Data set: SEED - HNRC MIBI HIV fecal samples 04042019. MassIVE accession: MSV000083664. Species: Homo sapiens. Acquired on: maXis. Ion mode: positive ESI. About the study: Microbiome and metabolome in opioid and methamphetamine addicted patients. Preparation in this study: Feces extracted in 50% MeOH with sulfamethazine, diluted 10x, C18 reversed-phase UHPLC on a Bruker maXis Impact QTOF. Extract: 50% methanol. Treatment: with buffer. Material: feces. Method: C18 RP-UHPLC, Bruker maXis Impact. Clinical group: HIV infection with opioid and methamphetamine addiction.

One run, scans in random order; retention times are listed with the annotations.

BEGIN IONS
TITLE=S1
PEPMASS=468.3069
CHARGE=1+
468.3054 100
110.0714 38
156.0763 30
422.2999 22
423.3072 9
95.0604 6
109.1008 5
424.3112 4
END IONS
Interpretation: Ion C24H42N3O6+, likely [M+H]+ of C24H41N3O6; structure open. Likely class: Carboxylic acids and derivatives. Estimated probability 0.92. RT 243 s.
Annotated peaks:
- m/z 95.0604 C5H7N2+
- m/z 109.1008 C8H13+
- m/z 110.0714 C5H8N3+
- m/z 156.0763 C6H10N3O2+
- m/z 422.2999 C23H40N3O4+ (CH2O2 lost)
- m/z 423.3072 C23H41N3O4+•
- m/z 468.3054 precursor

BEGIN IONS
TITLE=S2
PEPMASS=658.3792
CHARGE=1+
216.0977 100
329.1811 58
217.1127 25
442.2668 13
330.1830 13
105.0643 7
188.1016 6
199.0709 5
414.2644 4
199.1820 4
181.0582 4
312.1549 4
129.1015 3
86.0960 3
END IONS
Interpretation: Ion C29H52N7O10+, likely [M+H]+ of C29H51N7O10; structure open. Likely class: Polypeptides. Estimated probability 0.97. RT 185 s.
Annotated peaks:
- m/z 199.0709 C8H11N2O4+

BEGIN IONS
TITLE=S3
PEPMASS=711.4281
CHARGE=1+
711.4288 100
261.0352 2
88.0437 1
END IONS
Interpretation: Ion C36H64NaO12+, likely [M+Na]+ of C36H64O12; structure open. This ion alone may not settle the call. Estimated probability 0.91. RT 427 s.

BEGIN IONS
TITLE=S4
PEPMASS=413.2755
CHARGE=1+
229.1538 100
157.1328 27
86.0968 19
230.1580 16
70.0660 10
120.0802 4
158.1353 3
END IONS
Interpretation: Ion C20H37N4O5+, likely [M+H]+ of C20H36N4O5; structure open. Likely class: Polypeptides. Estimated probability 0.99. RT 200 s.
Annotated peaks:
- m/z 70.0660 C4H8N+
- m/z 86.0968 C5H12N+
- m/z 157.1328 C8H17N2O+
- m/z 229.1538 C11H21N2O3+

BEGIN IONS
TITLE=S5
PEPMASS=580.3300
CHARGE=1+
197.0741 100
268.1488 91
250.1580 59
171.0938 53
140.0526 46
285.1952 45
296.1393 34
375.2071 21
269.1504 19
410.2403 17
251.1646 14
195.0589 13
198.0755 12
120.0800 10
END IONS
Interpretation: Ion C32H46N5O3S+, likely [M+H]+ of C32H45N5O3S; structure open. Likely class: Carboxylic acids and derivatives. Estimated probability 0.94. RT 305 s.
Annotated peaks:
- m/z 120.0800 C8H10N+
- m/z 140.0526 C7H10NS+
- m/z 171.0938 C8H15N2S+
- m/z 195.0589 C9H11N2OS+
- m/z 197.0741 C9H13N2OS+
- m/z 251.1646 C15H23O3+
- m/z 268.1488 C15H24O2S+•
- m/z 285.1952 C18H25N2O+
- m/z 296.1393 C17H18N3O2+
- m/z 375.2071 C24H27N2O2+
Chance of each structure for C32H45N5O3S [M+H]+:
- 0.60 CC(C)c1nc(CN(C)C(=O)NC(C(=O)NC(Cc2ccccc2)CC(O)C(N)Cc2ccccc2)C(C)C)cs1
- 0.40 not listed

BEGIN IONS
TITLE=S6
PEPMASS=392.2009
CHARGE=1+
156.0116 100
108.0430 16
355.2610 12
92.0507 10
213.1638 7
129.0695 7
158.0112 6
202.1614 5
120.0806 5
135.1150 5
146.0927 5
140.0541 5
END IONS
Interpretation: Ion C20H30N3O3S+, likely [M+H]+ of C20H29N3O3S; structure open. Estimated probability 0.96. RT 312 s.
Annotated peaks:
- m/z 120.0806 C8H10N+
- m/z 129.0695 C10H9+
- m/z 146.0927 C5H12N3O2+
- m/z 156.0116 C6H6NO2S+
- m/z 202.1614 C11H24NS+
- m/z 213.1638 C16H21+
Chance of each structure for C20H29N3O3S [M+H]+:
- 0.58 CC(C)CN(CC(O)C(N)Cc1ccccc1)S(=O)(=O)c1ccc(N)cc1
- 0.42 not listed

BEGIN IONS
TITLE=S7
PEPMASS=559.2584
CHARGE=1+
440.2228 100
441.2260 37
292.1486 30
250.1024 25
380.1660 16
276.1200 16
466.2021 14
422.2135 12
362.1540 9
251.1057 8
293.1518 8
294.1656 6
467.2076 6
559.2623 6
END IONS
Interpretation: Ion C33H36FN2O5+, likely [M+H]+ of C33H35FN2O5; structure open. Estimated probability 0.99. RT 348 s.
Annotated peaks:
- m/z 250.1024 C17H13FN+
- m/z 292.1486 C20H19FN+
- m/z 294.1656 C20H21FN+
- m/z 380.1660 C23H23FNO3+
- m/z 559.2623 precursor
